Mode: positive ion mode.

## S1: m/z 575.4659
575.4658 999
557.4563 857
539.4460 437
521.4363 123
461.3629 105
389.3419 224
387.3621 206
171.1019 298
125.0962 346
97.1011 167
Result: Composition C36H63O5+; not identified further. Estimated probability 0.96. Elutes at 8.7 min.
Peak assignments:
97.1011 C7H13+
125.0962 C8H13O+
171.1019 C9H15O3+
387.3621 C27H47O+
389.3419 C26H45O2+
461.3629 C29H49O4+
521.4363 C36H57O2+ (loss of 3 H2O)
539.4460 C36H59O3+ (loss of 2 H2O)
557.4563 C36H61O4+ (loss of H2O)
575.4658 C36H63O5+ precursor

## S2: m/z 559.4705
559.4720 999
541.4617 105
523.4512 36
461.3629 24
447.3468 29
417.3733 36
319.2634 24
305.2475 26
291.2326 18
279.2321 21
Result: Composition C36H63O4+; not identified further. Estimated probability 0.96. Elutes at 9.5 min.
Peak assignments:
279.2321 C18H31O2+
291.2326 C19H31O2+
305.2475 C20H33O2+
319.2634 C21H35O2+
417.3733 C28H49O2+
447.3468 C28H47O4+
461.3629 C29H49O4+ (loss of C7H14)
523.4512 C36H59O2+ (loss of 2 H2O)
541.4617 C36H61O3+ (loss of H2O)
559.4720 C36H63O4+ precursor

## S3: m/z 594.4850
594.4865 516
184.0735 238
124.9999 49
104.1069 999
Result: Composition C32H69NO6P+; not identified further. Class: Glycerophospholipids. Estimated probability 1.00. Elutes at 17.3 min.
Peak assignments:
104.1069 C5H14NO+
124.9999 C2H6O4P+
184.0735 C5H15NO4P+
594.4865 C32H69NO6P+ precursor

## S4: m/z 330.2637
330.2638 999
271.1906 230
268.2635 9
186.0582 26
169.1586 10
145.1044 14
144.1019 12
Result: Composition C18H36NO4+; not identified further. Estimated probability 0.95. Elutes at 3.7 min.
Peak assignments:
144.1019 C7H14NO2+
169.1586 C11H21O+
271.1906 C15H27O4+ (loss of C3H9N)
330.2638 C18H36NO4+ precursor

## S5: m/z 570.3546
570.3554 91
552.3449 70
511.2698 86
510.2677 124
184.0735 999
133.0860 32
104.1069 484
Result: [M+H]+ of LPC 22:5, C30H52NO7P. Estimated probability 0.91. Elutes at 7.4 min.
Peak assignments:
104.1069 C5H14NO+
184.0735 C5H15NO4P+
552.3449 C30H51NO6P+ (loss of H2O)
570.3554 C30H53NO7P+ precursor

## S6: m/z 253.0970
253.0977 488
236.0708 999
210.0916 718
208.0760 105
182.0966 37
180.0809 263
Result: C15H13N2O2+; most likely C15H12N2O2 as [M+H]+. No structure assigned. Estimated probability 1.00. Elutes at 2.7 min.
Peak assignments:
180.0809 C13H10N+ (loss of C2H3NO2)
208.0760 C14H10NO+ (loss of CH3NO)
210.0916 C14H12NO+ (loss of HNCO)
236.0708 C15H10NO2+ (loss of NH3)
253.0977 C15H13N2O2+ precursor

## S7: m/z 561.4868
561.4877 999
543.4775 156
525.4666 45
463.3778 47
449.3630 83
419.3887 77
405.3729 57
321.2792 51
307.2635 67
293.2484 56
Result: Composition C36H65O4+; not identified further. Class: Fatty Acyls. Estimated probability 0.99. Elutes at 13.1 min.
Peak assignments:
293.2484 C19H33O2+
307.2635 C20H35O2+
321.2792 C21H37O2+
405.3729 C27H49O2+
419.3887 C28H51O2+
449.3630 C28H49O4+
463.3778 C29H51O4+ (loss of C7H14)
525.4666 C36H61O2+ (loss of 2 H2O)
543.4775 C36H63O3+ (loss of H2O)
561.4877 C36H65O4+ precursor

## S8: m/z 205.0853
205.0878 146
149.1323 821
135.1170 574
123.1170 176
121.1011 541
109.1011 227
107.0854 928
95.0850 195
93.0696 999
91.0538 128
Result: Composition C12H13O3+; not identified further. Estimated probability 0.97. Elutes at 28.6 min.
Peak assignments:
91.0538 C7H7+
93.0696 C7H9+
107.0854 C8H11+ (loss of C4H2O3)
121.1011 C9H13+ (loss of C3O3)
205.0878 C12H13O3+ precursor

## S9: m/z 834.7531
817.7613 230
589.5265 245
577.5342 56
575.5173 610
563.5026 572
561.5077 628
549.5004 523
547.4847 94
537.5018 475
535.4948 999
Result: Composition C52H100NO6+; not identified further. Class: Glycerolipids. Estimated probability 0.97. Elutes at 27.4 min.
Peak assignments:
561.5077 C33H69O6+
563.5026 C36H67O4+

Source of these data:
Organism: Homo sapiens
Acquired on: LTQ Velos ETD
Clinical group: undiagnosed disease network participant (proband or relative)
Method: LC-MS/MS lipidomics positive mode
Material: blood plasma
Dataset: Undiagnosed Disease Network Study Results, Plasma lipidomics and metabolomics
